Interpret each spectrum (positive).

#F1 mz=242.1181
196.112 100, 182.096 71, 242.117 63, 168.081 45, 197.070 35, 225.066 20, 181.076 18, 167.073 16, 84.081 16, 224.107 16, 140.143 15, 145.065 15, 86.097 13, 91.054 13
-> Composition C15H16NO2+; not identified further. tR 2.4 min.
Fragment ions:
  242.117 C15H16NO2+ (precursor)
  224.107 C15H14NO+ (H2O lost)
  196.112 C14H14N+ (CH2O2 lost)
  182.096 C13H12N+ (C2H4O2 lost)
  168.081 C12H10N+ (C3H6O2 lost)
  167.073 C12H9N+•
  145.065 C10H9O+ (C5H7NO lost)
  91.054 C7H7+
  84.081 C5H10N+

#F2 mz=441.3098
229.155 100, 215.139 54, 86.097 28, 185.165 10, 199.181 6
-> Ion C22H41N4O5+, likely [M+H]+ of C22H40N4O5; structure open. tR 2.4 min.
Fragment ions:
  229.155 C11H21N2O3+
  215.139 C10H19N2O3+
  199.181 C11H23N2O+
  185.165 C10H21N2O+
  86.097 C5H12N+

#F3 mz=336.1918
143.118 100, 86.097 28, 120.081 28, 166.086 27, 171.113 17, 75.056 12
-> Ion C17H26N3O4+, likely [M+H]+ of C17H25N3O4; structure open. tR 2.5 min.
Structure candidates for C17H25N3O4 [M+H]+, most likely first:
  Gly-Leu-Phe, CC(C)CC(NC(=O)CN)C(=O)NC(Cc1ccccc1)C(=O)O 0.20
  Leu-Gly-Phe, CC(C)CC(N)C(=O)NCC(=O)NC(Cc1ccccc1)C(=O)O 0.05
  Val-Ala-Phe, CC(NC(=O)C(N)C(C)C)C(=O)NC(Cc1ccccc1)C(=O)O 0.04
  other 0.71
Fragment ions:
  171.113 C8H15N2O2+
  166.086 C9H12NO2+
  143.118 C7H15N2O+
  120.081 C8H10N+
  86.097 C5H12N+
  75.056 C2H7N2O+

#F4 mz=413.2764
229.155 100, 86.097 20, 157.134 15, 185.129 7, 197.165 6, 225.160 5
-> Ion C20H37N4O5+, likely [M+H]+ of C20H36N4O5; structure open. tR 2.5 min.
Fragment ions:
  229.155 C11H21N2O3+
  225.160 C12H21N2O2+
  197.165 C11H21N2O+
  185.129 C9H17N2O2+
  157.134 C8H17N2O+
  86.097 C5H12N+

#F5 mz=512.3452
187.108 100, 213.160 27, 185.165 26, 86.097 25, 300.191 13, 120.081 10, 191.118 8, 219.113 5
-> Ion C25H46N5O6+, likely [M+H]+ of C25H45N5O6; structure open. tR 2.5 min.
Fragment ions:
  300.191 C14H26N3O4+
  219.113 C12H15N2O2+
  213.160 C11H21N2O2+
  191.118 C11H15N2O+
  187.108 C8H15N2O3+
  185.165 C10H21N2O+
  120.081 C8H10N+
  86.097 C5H12N+

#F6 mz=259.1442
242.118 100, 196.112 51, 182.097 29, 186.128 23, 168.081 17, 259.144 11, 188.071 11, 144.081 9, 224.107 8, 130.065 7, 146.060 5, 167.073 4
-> Composition C15H19N2O2+; not identified further. tR 2.6 min.
Fragment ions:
  259.144 C15H19N2O2+ (precursor)
  242.118 C15H16NO2+ (NH3 lost)
  224.107 C15H14NO+ (H2O + NH3 lost)
  196.112 C14H14N+ (CH5NO2 lost)
  188.071 C11H10NO2+ (C4H9N lost)
  186.128 C13H16N+ (C2H3NO2 lost)
  182.097 C13H12N+ (C2H7NO2 lost)
  168.081 C12H10N+ (C3H9NO2 lost)
  146.060 C9H8NO+
  144.081 C10H10N+
  130.065 C9H8N+

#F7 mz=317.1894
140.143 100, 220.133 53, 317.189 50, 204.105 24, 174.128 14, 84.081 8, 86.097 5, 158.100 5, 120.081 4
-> Ion C15H29N2O3S+, likely [M+H]+ of C15H28N2O3S; structure open. Likely class: Carboxylic acids and derivatives. tR 2.7 min.
Fragment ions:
  317.189 C15H29N2O3S+ (precursor)
  220.133 C13H18NO2+ (C2H11NOS lost)
  204.105 C9H18NO2S+
  174.128 C12H16N+
  158.100 C8H16NS+
  140.143 C9H18N+
  120.081 C8H10N+
  86.097 C5H12N+
  84.081 C5H10N+

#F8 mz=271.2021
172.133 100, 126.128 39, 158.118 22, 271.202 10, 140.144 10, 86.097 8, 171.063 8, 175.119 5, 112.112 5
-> Ion C14H27N2O3+, likely [M+H]+ of C14H26N2O3; structure open. Likely class: Carboxylic acids and derivatives. tR 2.7 min.
Fragment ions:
  271.202 C14H27N2O3+ (precursor)
  172.133 C9H18NO2+ (C5H9NO lost)
  158.118 C8H16NO2+
  140.144 C9H18N+
  126.128 C8H16N+
  112.112 C7H14N+
  86.097 C5H12N+

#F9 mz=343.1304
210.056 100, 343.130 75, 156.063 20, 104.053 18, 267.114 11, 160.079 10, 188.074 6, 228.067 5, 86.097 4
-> No confident match or formula. tR 2.7 min.

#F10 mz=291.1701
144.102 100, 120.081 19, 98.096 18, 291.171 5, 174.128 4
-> Ion C16H23N2O3+, likely [M+H]+ of C16H22N2O3; structure open. tR 2.7 min.
Structure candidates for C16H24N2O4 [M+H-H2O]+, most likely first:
  Bestatin, CC(C)CC(NC(=O)C(O)C(N)Cc1ccccc1)C(=O)O 0.11
  other 0.89
Fragment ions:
  291.171 C16H23N2O3+ (precursor)
  174.128 C12H16N+
  144.102 C7H14NO2+
  120.081 C8H10N+
  98.096 C6H12N+

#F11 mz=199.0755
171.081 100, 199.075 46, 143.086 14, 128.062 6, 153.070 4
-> Composition C13H11O2+; not identified further. tR 2.7 min.
Fragment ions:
  199.075 C13H11O2+ (precursor)
  171.081 C12H11O+ (CO lost)
  153.070 C12H9+ (CH2O2 lost)
  143.086 C11H11+ (C2O2 lost)

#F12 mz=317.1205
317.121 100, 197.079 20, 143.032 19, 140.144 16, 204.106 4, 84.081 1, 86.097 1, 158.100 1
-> Ion C12H22NaO8+, likely [M+Na]+ of C12H22O8; structure open. tR 2.8 min.
Fragment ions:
  317.121 C12H22NaO8+ (precursor)
  197.079 C8H14NaO4+
  143.032 C4H8NaO4+

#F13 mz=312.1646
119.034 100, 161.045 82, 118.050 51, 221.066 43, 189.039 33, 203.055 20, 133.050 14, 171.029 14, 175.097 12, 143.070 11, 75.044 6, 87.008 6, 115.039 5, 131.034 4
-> Composition C12H26NO8+; not identified further. Another ion of the same compound would help confirm this. tR 2.8 min.
Fragment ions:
  175.097 C8H15O4+
  171.029 C7H7O5+
  161.045 C6H9O5+
  143.070 C7H11O3+
  133.050 C5H9O4+
  131.034 C5H7O4+
  119.034 C4H7O4+
  115.039 C5H7O3+
  87.008 C3H3O3+
  75.044 C3H7O2+

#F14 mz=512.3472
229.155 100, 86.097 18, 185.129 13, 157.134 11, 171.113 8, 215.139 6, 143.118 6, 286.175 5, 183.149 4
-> Ion C25H46N5O6+, likely [M+H]+ of C25H45N5O6; structure open. tR 2.8 min.
Fragment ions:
  286.175 C13H24N3O4+
  229.155 C11H21N2O3+
  215.139 C10H19N2O3+
  185.129 C9H17N2O2+
  183.149 C10H19N2O+
  171.113 C8H15N2O2+
  157.134 C8H17N2O+
  143.118 C7H15N2O+
  86.097 C5H12N+

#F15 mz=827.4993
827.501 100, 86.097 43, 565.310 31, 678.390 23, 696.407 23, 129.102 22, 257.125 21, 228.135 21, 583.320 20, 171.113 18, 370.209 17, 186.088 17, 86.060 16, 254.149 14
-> Ion C37H67N10O11+, likely [M+H]+ of C37H66N10O11; structure open. tR 3.0 min.
Fragment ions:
  827.501 C37H67N10O11+ (precursor)
  254.149 C12H20N3O3+
  228.135 C10H18N3O3+
  186.088 C7H12N3O3+
  171.113 C8H15N2O2+
  129.102 C6H13N2O+
  86.097 C5H12N+
  86.060 C4H8NO+

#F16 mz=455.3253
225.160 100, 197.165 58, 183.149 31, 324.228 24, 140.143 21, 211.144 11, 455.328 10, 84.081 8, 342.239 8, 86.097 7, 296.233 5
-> Ion C23H43N4O5+, likely [M+H]+ of C23H42N4O5; structure open. tR 3.0 min.
Fragment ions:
  455.328 C23H43N4O5+ (precursor)
  342.239 C17H32N3O4+
  324.228 C17H30N3O3+
  296.233 C16H30N3O2+
  225.160 C12H21N2O2+
  211.144 C11H19N2O2+
  197.165 C11H21N2O+
  183.149 C10H19N2O+
  140.143 C9H18N+
  86.097 C5H12N+
  84.081 C5H10N+

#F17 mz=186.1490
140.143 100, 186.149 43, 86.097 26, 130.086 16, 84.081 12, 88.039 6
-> Composition C10H20NO2+; not identified further. Likely class: Carboxylic acids and derivatives. tR 3.1 min.
Fragment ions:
  186.149 C10H20NO2+ (precursor)
  140.143 C9H18N+ (CH2O2 lost)
  130.086 C6H12NO2+ (C4H8 lost)
  88.039 C3H6NO2+ (C7H14 lost)
  86.097 C5H12N+
  84.081 C5H10N+

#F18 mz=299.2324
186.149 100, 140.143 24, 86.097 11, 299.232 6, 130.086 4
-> Formula C16H30N2O3 ([M+H]+), rings plus double bonds: 3. No structure assigned. tR 3.1 min.
Fragment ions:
  299.232 C16H31N2O3+ (precursor)
  186.149 C10H20NO2+
  140.143 C9H18N+
  130.086 C6H12NO2+
  86.097 C5H12N+

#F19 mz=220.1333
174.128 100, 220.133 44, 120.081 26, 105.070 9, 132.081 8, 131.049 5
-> Composition C13H18NO2+; not identified further. Likely class: Carboxylic acids and derivatives. tR 3.3 min.
Fragment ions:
  220.133 C13H18NO2+ (precursor)
  174.128 C12H16N+ (CH2O2 lost)
  132.081 C9H10N+ (C4H8O2 lost)
  131.049 C9H7O+ (C4H11NO lost)
  120.081 C8H10N+
  105.070 C8H9+

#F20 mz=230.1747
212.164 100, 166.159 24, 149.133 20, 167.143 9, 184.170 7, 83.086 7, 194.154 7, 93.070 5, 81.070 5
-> Ion C12H24NO3+, likely [M+H]+ of C12H23NO3; structure open. Likely class: Fatty Acyls. tR 3.4 min.
Structure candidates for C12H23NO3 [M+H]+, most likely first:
  12-amino-12-oxododecanoic acid, NC(=O)CCCCCCCCCCC(=O)O (in silico) 0.21
  other 0.79
Fragment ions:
  212.164 C12H22NO2+ (H2O lost)
  194.154 C12H20NO+ (2 H2O lost)
  184.170 C11H22NO+ (CH2O2 lost)
  167.143 C11H19O+ (CH5NO2 lost)
  166.159 C11H20N+ (CH2O2 + H2O lost)
  149.133 C11H17+ (CH7NO3 lost)
  93.070 C7H9+
  83.086 C6H11+
  81.070 C6H9+

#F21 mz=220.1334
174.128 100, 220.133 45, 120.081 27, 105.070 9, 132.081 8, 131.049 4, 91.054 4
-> Composition C13H18NO2+; not identified further. Likely class: Carboxylic acids and derivatives. tR 3.4 min.
Fragment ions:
  220.133 C13H18NO2+ (precursor)
  174.128 C12H16N+ (CH2O2 lost)
  132.081 C9H10N+ (C4H8O2 lost)
  131.049 C9H7O+ (C4H11NO lost)
  120.081 C8H10N+
  105.070 C8H9+
  91.054 C7H7+

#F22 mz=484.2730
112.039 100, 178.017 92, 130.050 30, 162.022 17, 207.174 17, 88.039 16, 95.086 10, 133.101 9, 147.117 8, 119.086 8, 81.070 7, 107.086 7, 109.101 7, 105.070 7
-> Ion C25H42NO6S+, likely [M+H]+ of C25H41NO6S; structure open. tR 3.5 min.
Fragment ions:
  207.174 C14H23O+
  178.017 C5H8NO4S+
  162.022 C5H8NO3S+
  147.117 C11H15+
  133.101 C10H13+
  130.050 C5H8NO3+
  119.086 C9H11+
  112.039 C5H6NO2+
  109.101 C8H13+
  107.086 C8H11+
  105.070 C8H9+
  95.086 C7H11+
  88.039 C3H6NO2+
  81.070 C6H9+

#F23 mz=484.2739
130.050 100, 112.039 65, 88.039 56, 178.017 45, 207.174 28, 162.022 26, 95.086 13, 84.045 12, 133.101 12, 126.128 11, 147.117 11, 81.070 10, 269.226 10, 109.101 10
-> Ion C25H42NO6S+, likely [M+H]+ of C25H41NO6S; structure open. Likely class: Prenol lipids. tR 3.6 min.
Fragment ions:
  269.226 C20H29+
  207.174 C14H23O+
  178.017 C5H8NO4S+
  162.022 C5H8NO3S+
  147.117 C11H15+
  133.101 C10H13+
  130.050 C5H8NO3+
  126.128 C8H16N+
  112.039 C5H6NO2+
  109.101 C8H13+
  95.086 C7H11+
  88.039 C3H6NO2+
  84.045 C4H6NO+
  81.070 C6H9+

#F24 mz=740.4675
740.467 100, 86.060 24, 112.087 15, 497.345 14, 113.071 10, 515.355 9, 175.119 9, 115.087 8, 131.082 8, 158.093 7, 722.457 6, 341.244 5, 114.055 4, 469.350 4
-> Formula only (level 4): C40H59F2N7O4, [M+H]+. tR 3.9 min.
Fragment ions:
  740.467 C40H60F2N7O4+ (precursor)
  722.457 C40H58F2N7O3+ (H2O lost)
  175.119 C6H15N4O2+
  158.093 C6H12N3O2+
  131.082 C5H11N2O2+
  115.087 C5H11N2O+
  114.055 C5H8NO2+
  113.071 C5H9N2O+
  112.087 C5H10N3+
  86.060 C4H8NO+

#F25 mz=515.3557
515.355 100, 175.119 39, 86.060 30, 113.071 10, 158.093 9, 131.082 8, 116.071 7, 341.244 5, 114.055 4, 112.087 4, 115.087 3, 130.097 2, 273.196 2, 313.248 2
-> Ion C24H47N6O6+, likely [M+H]+ of C24H46N6O6; structure open. Likely class: Carboxylic acids and derivatives. tR 4.1 min.
Fragment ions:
  515.355 C24H47N6O6+ (precursor)
  341.244 C18H33N2O4+
  313.248 C17H33N2O3+
  273.196 C17H25N2O+
  175.119 C6H15N4O2+
  158.093 C6H12N3O2+
  131.082 C5H11N2O2+
  130.097 C5H12N3O+
  116.071 C5H10NO2+
  115.087 C5H11N2O+
  114.055 C5H8NO2+
  113.071 C5H9N2O+
  112.087 C5H10N3+
  86.060 C4H8NO+

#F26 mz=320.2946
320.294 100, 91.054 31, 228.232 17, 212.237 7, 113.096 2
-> Ion C21H38NO+, likely [M]+ of C21H38NO; structure open. Likely class: Benzene and substituted derivatives. tR 4.1 min.
Structure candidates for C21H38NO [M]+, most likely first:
  benzyl-(12-hydroxydodecyl)-dimethylazanium, C[N+](C)(CCCCCCCCCCCCO)Cc1ccccc1 0.48
  benzyl-(2-hydroxydodecyl)-dimethylazanium, CCCCCCCCCCC(O)C[N+](C)(C)Cc1ccccc1 0.12
  benzyl-(11-hydroxydodecyl)-dimethylazanium, CC(O)CCCCCCCCCC[N+](C)(C)Cc1ccccc1 0.10
  other 0.30
Fragment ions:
  320.294 C21H38NO+ (precursor)
  228.232 C14H30NO+ (C7H8 lost)
  212.237 C14H30N+
  113.096 C7H13O+
  91.054 C7H7+

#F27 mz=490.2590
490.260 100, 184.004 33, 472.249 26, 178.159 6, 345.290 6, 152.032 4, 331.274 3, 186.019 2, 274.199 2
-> Ion C25H41NNaO5S+, likely [M+Na]+ of C25H41NO5S; structure open. Likely class: Prenol lipids. tR 4.1 min.
Structure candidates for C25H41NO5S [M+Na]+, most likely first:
  Cyslabdan, C=CC(C)=CCC1C2(C)CCCC(C)(C)C2CC(O)C1(O)CSCC(NC(C)=O)C(=O)O 0.31
  other 0.69
Fragment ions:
  490.260 C25H41NNaO5S+ (precursor)
  472.249 C25H39NNaO4S+ (H2O lost)
  178.159 C12H20N+
  152.032 C5H7NNaO3+

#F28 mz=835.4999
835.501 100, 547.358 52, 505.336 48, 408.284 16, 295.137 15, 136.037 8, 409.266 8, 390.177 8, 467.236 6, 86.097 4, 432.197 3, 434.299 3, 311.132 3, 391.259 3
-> Unknown. tR 4.3 min.

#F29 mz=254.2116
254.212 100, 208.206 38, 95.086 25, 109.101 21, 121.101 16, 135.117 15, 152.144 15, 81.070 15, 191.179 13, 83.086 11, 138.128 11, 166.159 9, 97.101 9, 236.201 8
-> Composition C15H28NO2+; not identified further. tR 4.4 min.
Fragment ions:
  254.212 C15H28NO2+ (precursor)
  236.201 C15H26NO+ (H2O lost)
  208.206 C14H26N+ (CH2O2 lost)
  191.179 C14H23+ (CH5NO2 lost)
  166.159 C11H20N+ (C4H8O2 lost)
  152.144 C10H18N+
  138.128 C9H16N+
  135.117 C10H15+
  121.101 C9H13+
  109.101 C8H13+
  97.101 C7H13+
  95.086 C7H11+
  83.086 C6H11+
  81.070 C6H9+

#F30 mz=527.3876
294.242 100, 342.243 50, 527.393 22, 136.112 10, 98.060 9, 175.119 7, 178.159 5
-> Unknown. tR 4.6 min.

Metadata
Species: Amycolatopsis
Mass spectrometer: Q-Exactive
Preparation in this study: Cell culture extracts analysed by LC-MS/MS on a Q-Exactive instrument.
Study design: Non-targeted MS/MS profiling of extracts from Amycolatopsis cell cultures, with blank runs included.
Method: Q-Exactive LC-MS/MS
Material: cell culture extract
Data set: Amycolatopsis Extracts
MassIVE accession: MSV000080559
